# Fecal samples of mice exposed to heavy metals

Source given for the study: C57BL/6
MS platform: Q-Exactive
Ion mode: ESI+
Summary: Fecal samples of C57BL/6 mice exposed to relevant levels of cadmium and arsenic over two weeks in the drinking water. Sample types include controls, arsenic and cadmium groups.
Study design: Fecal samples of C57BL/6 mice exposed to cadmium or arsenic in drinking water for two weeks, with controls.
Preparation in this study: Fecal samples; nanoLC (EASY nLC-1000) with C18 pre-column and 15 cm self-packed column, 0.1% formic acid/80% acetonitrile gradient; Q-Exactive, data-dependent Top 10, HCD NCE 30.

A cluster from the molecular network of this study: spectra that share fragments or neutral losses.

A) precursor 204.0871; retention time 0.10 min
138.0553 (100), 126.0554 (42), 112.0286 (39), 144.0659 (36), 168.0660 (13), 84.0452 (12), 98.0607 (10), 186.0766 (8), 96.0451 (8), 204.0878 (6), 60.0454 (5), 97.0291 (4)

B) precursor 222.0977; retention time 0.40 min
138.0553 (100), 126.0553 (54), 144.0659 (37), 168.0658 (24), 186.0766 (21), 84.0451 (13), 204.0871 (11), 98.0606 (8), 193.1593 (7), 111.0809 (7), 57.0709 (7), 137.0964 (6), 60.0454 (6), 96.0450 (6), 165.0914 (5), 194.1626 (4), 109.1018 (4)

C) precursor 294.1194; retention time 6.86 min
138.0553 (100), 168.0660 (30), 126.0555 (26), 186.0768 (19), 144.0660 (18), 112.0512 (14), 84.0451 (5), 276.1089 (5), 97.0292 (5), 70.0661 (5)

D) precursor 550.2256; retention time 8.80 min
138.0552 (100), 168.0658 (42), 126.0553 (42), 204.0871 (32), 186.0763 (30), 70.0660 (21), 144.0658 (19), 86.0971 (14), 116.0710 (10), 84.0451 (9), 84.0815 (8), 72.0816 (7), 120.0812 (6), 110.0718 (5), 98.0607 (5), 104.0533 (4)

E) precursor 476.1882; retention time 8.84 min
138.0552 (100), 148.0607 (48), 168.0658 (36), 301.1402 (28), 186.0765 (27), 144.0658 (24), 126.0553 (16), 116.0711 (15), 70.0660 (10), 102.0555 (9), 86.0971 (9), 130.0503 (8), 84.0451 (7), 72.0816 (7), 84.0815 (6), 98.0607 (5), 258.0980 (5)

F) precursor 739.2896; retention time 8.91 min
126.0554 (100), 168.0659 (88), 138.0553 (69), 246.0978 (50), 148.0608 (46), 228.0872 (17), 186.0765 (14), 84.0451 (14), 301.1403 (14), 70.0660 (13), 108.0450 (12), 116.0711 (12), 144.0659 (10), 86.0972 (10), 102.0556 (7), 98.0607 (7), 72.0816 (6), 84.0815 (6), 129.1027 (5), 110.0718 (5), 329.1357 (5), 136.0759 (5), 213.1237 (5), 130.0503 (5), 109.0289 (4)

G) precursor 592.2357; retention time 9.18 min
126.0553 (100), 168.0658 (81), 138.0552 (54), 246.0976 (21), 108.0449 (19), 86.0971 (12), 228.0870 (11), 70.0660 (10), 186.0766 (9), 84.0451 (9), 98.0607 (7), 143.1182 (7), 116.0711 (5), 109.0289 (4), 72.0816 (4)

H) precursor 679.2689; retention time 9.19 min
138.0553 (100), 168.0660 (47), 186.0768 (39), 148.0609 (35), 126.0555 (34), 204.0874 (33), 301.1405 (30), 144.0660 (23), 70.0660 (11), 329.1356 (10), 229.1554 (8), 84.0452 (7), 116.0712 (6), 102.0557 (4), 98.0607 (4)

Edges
A to C: +90.0323, +C3H6O3
A to B: +18.0106, +H2O
C to D: +256.1062, +C11H16N2O5
C to E: +182.0688, +C8H10N2O3
C to G: +298.1163, +C13H18N2O6
D to H: +129.0433, +C5H7NO3
D to F: +189.0640, +C7H11NO5

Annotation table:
A: N-acetylglucosamine, C8H15NO6, [M+H-H2O]+, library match (level 2). SMILES OC1OC(CO)C(O)C(O)C1NC(C)=O Could also be N-Acetyl-D-Mannosamine (CC(O)=NC(C=O)C(O)C(O)C(O)CO).
C: N-Acetylmuramic Acid, C11H19NO8, [M+H]+, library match (level 2). SMILES CC(O)=NC1C(O)OC(CO)C(O)C1OC(C)C(=O)O
B: C8H15NO6, seen as [M+H]+. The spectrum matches N-acetylglucosamine, CC(=O)NC1C(O)OC(CO)C(O)C1O (MSI level 2). Alternative with the same formula: N-Acetyl-D-Mannosamine (CC(O)=NC(C=O)C(O)C(O)C(O)CO).
D: The ion is C22H36N3O13+.
E: Putatively (anNAM)-Ae (C19H29N3O11, [M+H]+): CC(=O)NC1C2OCC(O2)C(O)C1OC(C)C(=O)NC(C)C(=O)NC(CCC(=O)O)C(=O)O
G: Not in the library, but it fragments like (NAG)(anNAM)-A (CC(=O)NC1C(OC2C3COC(O3)C(NC(C)=O)C2OC(C)C(=O)NC(C)C(=O)O)OC(CO)C(O)C1O) offset by +42.0106 = +C2H2O. So [M+H]+ of C24H37N3O14. Treat the relationship as a lead only.
H: (NAG)(anNAM)-Ae, C27H42N4O16, [M+H]+, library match (level 2). SMILES CC(=O)NC1C(OC2C3COC(O3)C(NC(C)=O)C2OC(C)C(=O)NC(C)C(=O)NC(CCC(=O)O)C(=O)O)OC(CO)C(O)C1O
F: The ion is C29H47N4O18+. Class: Carboxylic acids and derivatives.
